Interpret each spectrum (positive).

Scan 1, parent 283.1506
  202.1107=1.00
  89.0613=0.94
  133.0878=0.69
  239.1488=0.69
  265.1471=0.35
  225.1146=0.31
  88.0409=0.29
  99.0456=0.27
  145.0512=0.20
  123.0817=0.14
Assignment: No annotation. tR 82 s.

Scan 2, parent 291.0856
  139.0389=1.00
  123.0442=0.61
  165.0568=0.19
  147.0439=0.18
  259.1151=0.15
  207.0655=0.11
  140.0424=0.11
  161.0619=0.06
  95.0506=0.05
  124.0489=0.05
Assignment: C15H14O6, seen as [M+H]+. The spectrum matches epicatechin, Oc1cc(O)c2c(c1)OC(c1ccc(O)c(O)c1)C(O)C2 (MSI level 2). Could also be 3`,4,4`,5,7-Pentahydroxyflavan (Oc1cc(O)c2c(c1)OC(c1ccc(O)c(O)c1)CC2O). Compound class: Phenylpropanoids and polyketides / Flavonoids. tR 86 s.
Assigned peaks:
207.0655 C11H11O4+
147.0439 C9H7O2+
139.0389 C7H7O3+
123.0442 C7H7O2+

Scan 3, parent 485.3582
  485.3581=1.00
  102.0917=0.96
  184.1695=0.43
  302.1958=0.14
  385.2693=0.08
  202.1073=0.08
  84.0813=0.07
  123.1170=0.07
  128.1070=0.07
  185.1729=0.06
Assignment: Likely formula C26H48N2O6 ([M+H]+, ion C26H49N2O6+). Class: Piperidines. Estimated probability 0.97. tR 71 s.
Candidates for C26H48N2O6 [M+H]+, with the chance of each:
CC1(C)CC(OC(=O)CCC(=O)OC2CC(C)(C)N(CCO)C(C)(C)C2)CC(C)(C)N1CCO 0.49
CCON1C(C)(C)CC(OC(=O)CCC(=O)OC2CC(C)(C)N(OCC)C(C)(C)C2)CC1(C)C 0.05
not listed 0.46
Assigned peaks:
485.3581 C26H49N2O6+ (precursor)
385.2693 C20H37N2O5+
302.1958 C15H28NO5+
202.1073 C9H16NO4+
184.1695 C11H22NO+
128.1070 C7H14NO+
123.1170 C9H15+
102.0917 C5H12NO+
84.0813 C5H10N+

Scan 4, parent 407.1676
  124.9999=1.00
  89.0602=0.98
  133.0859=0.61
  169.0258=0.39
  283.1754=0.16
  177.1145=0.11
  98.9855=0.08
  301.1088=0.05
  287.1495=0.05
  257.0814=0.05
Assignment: Not annotated. tR 77 s.

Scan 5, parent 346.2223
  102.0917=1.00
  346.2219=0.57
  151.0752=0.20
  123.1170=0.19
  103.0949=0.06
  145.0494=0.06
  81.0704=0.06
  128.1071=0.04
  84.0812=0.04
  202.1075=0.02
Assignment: Likely formula C17H31NO6 ([M+H]+, ion C17H32NO6+). Estimated probability 0.97. tR 61 s.
Candidates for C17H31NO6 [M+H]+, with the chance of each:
CC1(C)CC(OC(=O)CCC(=O)OCCO)CC(C)(C)N1CCO (in silico) 0.16
CC1(C)CC(OCCOC(=O)CCC(=O)O)CC(C)(C)N1CCO (in silico) 0.05
not listed 0.79
Assigned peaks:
346.2219 C17H32NO6+ (precursor)
151.0752 C9H11O2+
145.0494 C6H9O4+
128.1071 C7H14NO+
123.1170 C9H15+
102.0917 C5H12NO+
81.0704 C6H9+

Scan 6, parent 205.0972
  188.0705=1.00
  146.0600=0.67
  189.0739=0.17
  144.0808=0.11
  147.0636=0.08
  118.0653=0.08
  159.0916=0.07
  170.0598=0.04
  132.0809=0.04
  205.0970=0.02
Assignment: C11H12N2O2, seen as [M+H]+. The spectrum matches Tryptophan, NC(Cc1c[nH]c2ccccc12)C(=O)O (MSI level 2). The isomer O=C(O)CNCc1c[nH]c2ccccc12 fits about as well. Class: Organoheterocyclic compounds > Indoles and derivatives. tR 67 s.
Assigned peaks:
205.0970 C11H13N2O2+ (precursor)
188.0705 C11H10NO2+
170.0598 C11H8NO+
159.0916 C10H11N2+
146.0600 C9H8NO+
144.0808 C10H10N+
132.0809 C9H10N+
118.0653 C8H8N+

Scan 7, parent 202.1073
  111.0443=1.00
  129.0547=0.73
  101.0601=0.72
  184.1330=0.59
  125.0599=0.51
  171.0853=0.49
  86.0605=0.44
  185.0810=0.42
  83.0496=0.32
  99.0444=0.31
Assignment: The ion is C9H16NO4+. May be an in-source fragment. Estimated probability 1.00. tR 59 s.
Assigned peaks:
185.0810 C9H13O4+
129.0547 C6H9O3+
125.0599 C7H9O2+
111.0443 C6H7O2+
101.0601 C5H9O2+
99.0444 C5H7O2+
83.0496 C5H7O+

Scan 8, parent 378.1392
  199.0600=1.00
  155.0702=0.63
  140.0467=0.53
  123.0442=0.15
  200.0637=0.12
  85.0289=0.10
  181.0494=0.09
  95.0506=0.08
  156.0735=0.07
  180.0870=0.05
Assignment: [M+NH4]+ of C15H20O10: Glucosyringic acid, COc1cc(C(=O)O)cc(OC)c1OC1OC(CO)C(O)C(O)C1O, or an isomer much like it. Class: Tannins. Estimated probability 0.94. tR 62 s.
Candidates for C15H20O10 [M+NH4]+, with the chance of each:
Glucosyringic acid, COc1cc(C(=O)O)cc(OC)c1OC1OC(CO)C(O)C(O)C1O 0.40
Benzoic acid + 1O, 2MeO, O-Hex, COc1cc(C(=O)OC2OC(CO)C(O)C(O)C2O)cc(OC)c1O 0.12
not listed 0.48
Assigned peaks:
199.0600 C9H11O5+
181.0494 C9H9O4+
180.0870 C6H14NO5+
155.0702 C8H11O3+
140.0467 C7H8O3+•
123.0442 C7H7O2+
85.0289 C4H5O2+

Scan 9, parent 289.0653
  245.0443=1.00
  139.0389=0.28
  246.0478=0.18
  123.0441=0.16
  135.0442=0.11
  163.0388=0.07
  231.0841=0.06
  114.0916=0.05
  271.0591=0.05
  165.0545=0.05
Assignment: Unassigned. tR 64 s.

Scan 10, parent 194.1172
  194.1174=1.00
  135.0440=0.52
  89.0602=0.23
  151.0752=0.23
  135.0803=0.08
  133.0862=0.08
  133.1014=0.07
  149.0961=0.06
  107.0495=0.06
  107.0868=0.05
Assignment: The ion is C11H16NO2+. Estimated probability 1.00. tR 67 s.
Assigned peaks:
194.1174 C11H16NO2+ (precursor)
151.0752 C9H11O2+
149.0961 C10H13O+
135.0440 C8H7O2+
107.0495 C7H7O+

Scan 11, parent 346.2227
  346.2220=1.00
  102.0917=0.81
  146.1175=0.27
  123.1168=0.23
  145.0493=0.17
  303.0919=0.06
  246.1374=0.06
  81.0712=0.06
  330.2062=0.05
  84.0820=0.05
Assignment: Likely formula C17H31NO6 ([M+H]+, ion C17H32NO6+). Estimated probability 0.94. tR 85 s.
Candidates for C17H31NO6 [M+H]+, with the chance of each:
CC1(C)CC(O)CC(C)(C)N1CCOCCOC(=O)CCC(=O)O (in silico) 0.15
not listed 0.85
Assigned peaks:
346.2220 C17H32NO6+ (precursor)
146.1175 C7H16NO2+
145.0493 C6H9O4+
123.1168 C9H15+
102.0917 C5H12NO+

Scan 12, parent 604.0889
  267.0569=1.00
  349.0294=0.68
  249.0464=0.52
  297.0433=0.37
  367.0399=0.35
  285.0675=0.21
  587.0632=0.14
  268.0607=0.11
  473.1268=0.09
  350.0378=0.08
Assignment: Unassigned. tR 59 s.

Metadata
Listed for the study as a whole: Homo sapiens, environmental samples
Acquired on: Orbitrap (Q-Exactive)
Preparation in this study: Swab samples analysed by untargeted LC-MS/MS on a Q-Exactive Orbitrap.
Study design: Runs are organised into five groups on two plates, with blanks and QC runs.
Sample metadata: material: swab
Repository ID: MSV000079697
